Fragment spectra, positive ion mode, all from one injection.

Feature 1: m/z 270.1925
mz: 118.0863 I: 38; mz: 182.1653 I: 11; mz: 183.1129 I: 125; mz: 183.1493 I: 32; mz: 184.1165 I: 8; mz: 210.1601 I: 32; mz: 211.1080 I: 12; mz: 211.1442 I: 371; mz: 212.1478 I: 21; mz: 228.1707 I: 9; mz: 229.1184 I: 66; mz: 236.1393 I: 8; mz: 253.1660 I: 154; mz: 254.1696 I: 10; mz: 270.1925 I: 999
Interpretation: Likely formula C12H23N5O2 ([M+H]+, ion C12H24N5O2+). Retention 61 s.
Peak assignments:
- m/z 118.0863 C5H12NO2+
- m/z 183.1129 C9H15N2O2+ (C3H9N3 lost)
- m/z 183.1493 C10H19N2O+ (C2H5N3O lost)
- m/z 210.1601 C11H20N3O+ (CH4N2O lost)
- m/z 211.1442 C11H19N2O2+ (CH5N3 lost)
- m/z 253.1660 C12H21N4O2+ (NH3 lost)
- m/z 270.1925 C12H24N5O2+ precursor
Candidates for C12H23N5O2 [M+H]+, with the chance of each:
- 0.50 cyclo(L-Leu-Arg), CC(C)CC1NC(=O)C(CCCNC(=N)N)NC1=O
- 0.06 CCC(C)C1NC(=O)C(CCCNC(=N)N)NC1=O (in silico)
- 0.44 none of these

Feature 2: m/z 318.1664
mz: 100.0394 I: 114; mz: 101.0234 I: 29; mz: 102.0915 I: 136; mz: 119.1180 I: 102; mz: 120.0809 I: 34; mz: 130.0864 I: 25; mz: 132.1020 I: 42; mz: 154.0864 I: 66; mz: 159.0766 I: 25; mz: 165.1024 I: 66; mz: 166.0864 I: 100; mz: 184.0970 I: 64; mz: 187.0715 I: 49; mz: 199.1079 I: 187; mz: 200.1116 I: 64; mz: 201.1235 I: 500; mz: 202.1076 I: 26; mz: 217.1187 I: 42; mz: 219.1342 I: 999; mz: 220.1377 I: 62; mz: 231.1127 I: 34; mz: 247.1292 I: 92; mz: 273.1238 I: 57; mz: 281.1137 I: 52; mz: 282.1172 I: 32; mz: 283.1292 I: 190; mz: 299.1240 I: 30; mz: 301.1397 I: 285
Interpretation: Likely formula C13H23N3O6 ([M+H]+, ion C13H24N3O6+). Retention 71 s.
Peak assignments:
- m/z 100.0394 C4H6NO2+
- m/z 102.0915 C5H12NO+
- m/z 119.1180 C5H15N2O+
- m/z 132.1020 C6H14NO2+
- m/z 154.0864 C8H12NO2+
- m/z 165.1024 C9H13N2O+
- m/z 166.0864 C9H12NO2+
- m/z 184.0970 C9H14NO3+
- m/z 187.0715 C7H11N2O4+
- m/z 199.1079 C9H15N2O3+
- m/z 201.1235 C9H17N2O3+
- m/z 217.1187 C9H17N2O4+
- m/z 219.1342 C9H19N2O4+ (C4H5NO2 lost)
- m/z 247.1292 C10H19N2O5+ (C3H5NO lost)
- m/z 283.1292 C13H19N2O5+ (H2O + NH3 lost)
- m/z 301.1397 C13H21N2O6+ (NH3 lost)

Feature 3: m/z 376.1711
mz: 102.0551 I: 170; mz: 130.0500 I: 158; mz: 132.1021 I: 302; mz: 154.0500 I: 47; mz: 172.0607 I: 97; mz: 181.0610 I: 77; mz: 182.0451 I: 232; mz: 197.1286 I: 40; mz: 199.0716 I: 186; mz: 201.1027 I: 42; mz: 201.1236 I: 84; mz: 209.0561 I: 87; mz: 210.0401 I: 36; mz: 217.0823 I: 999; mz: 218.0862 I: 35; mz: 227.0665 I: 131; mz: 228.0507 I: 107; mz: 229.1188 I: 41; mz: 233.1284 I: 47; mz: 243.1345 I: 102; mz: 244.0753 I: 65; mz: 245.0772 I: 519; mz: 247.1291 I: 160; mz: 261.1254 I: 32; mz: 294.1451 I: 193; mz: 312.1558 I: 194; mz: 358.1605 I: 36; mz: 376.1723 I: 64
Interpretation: Likely formula C15H25N3O8 ([M+H]+, ion C15H26N3O8+). Retention 77 s.
Peak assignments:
- m/z 102.0551 C4H8NO2+
- m/z 130.0500 C5H8NO3+
- m/z 132.1021 C6H14NO2+
- m/z 154.0500 C7H8NO3+
- m/z 172.0607 C7H10NO4+
- m/z 181.0610 C8H9N2O3+
- m/z 182.0451 C8H8NO4+
- m/z 197.1286 C10H17N2O2+
- m/z 199.0716 C8H11N2O4+
- m/z 201.1027 C12H13N2O+
- m/z 201.1236 C9H17N2O3+
- m/z 217.0823 C8H13N2O5+
- m/z 227.0665 C9H11N2O5+
- m/z 228.0507 C9H10NO6+
- m/z 229.1188 C10H17N2O4+
- m/z 233.1284 C13H17N2O2+
- m/z 243.1345 C11H19N2O4+
- m/z 245.0772 C9H13N2O6+
- m/z 247.1291 C10H19N2O5+
- m/z 294.1451 C14H20N3O4+ (CH6O4 lost)
- m/z 312.1558 C14H22N3O5+ (CH2O2 + H2O lost)
- m/z 376.1723 C15H26N3O8+ precursor

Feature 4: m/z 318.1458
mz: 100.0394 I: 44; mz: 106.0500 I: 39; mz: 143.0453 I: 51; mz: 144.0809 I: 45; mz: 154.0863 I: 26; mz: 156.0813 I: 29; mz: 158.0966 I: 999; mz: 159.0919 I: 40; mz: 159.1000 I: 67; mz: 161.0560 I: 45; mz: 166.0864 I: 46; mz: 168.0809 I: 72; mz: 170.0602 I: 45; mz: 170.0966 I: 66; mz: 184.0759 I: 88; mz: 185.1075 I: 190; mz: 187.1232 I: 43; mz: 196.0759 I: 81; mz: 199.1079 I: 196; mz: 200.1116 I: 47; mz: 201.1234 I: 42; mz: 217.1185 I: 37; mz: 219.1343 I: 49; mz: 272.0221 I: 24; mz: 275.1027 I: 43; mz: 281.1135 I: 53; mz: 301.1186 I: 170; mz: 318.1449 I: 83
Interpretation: Likely formula C16H19N3O4 ([M+H]+, ion C16H20N3O4+). Retention 77 s.
Peak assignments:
- m/z 100.0394 C4H6NO2+
- m/z 143.0453 C5H7N2O3+
- m/z 144.0809 C10H10N+
- m/z 158.0966 C11H12N+
- m/z 159.0919 C10H11N2+
- m/z 161.0560 C5H9N2O4+
- m/z 166.0864 C9H12NO2+
- m/z 168.0809 C12H10N+
- m/z 170.0602 C11H8NO+
- m/z 170.0966 C12H12N+
- m/z 184.0759 C12H10NO+
- m/z 185.1075 C12H13N2+
- m/z 187.1232 C12H15N2+
- m/z 196.0759 C13H10NO+
- m/z 199.1079 C9H15N2O3+
- m/z 275.1027 C14H15N2O4+ (C2H5N lost)
- m/z 301.1186 C16H17N2O4+ (NH3 lost)
- m/z 318.1449 C16H20N3O4+ precursor
Candidates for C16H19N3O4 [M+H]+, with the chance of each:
- 0.14 CC1NC(C(=O)NC(CO)C(=O)O)Cc2c1[nH]c1ccccc21 (in silico)
- 0.86 none of these

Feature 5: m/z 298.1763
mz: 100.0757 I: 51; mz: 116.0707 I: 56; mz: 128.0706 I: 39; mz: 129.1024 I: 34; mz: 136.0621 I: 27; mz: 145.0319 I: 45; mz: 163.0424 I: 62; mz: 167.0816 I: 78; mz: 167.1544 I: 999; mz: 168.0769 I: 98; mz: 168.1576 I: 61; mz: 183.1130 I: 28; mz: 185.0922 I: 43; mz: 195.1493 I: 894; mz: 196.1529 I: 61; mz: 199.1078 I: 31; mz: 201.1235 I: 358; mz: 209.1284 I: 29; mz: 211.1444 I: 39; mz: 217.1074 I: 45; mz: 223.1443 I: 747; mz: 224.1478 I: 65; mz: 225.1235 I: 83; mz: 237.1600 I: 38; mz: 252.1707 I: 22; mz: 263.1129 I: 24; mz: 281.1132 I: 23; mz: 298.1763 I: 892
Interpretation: Ion formula probably C14H24N3O4+. Retention 86 s.
Peak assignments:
- m/z 100.0757 C5H10NO+
- m/z 116.0707 C5H10NO2+
- m/z 167.0816 C8H11N2O2+
- m/z 167.1544 C10H19N2+
- m/z 168.0769 C7H10N3O2+
- m/z 185.0922 C8H13N2O3+
- m/z 195.1493 C11H19N2O+
- m/z 201.1235 C9H17N2O3+ (C5H7NO lost)
- m/z 223.1443 C12H19N2O2+ (C2H5NO2 lost)
- m/z 225.1235 C11H17N2O3+ (C3H7NO lost)
- m/z 298.1763 C14H24N3O4+ precursor

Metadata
Sample origin: Chitinophaga sp. YR573
Mass spectrometer: Q Exactive
Study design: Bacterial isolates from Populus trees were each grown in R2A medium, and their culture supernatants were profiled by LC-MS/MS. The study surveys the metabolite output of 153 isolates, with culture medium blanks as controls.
Material: culture supernatant
Medium: R2A
Method: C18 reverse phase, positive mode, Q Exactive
Extract: methanol-water (1:1)
Strain: Chitinophaga sp. YR573
Title: Populus trees 153 microbial isolates
Repository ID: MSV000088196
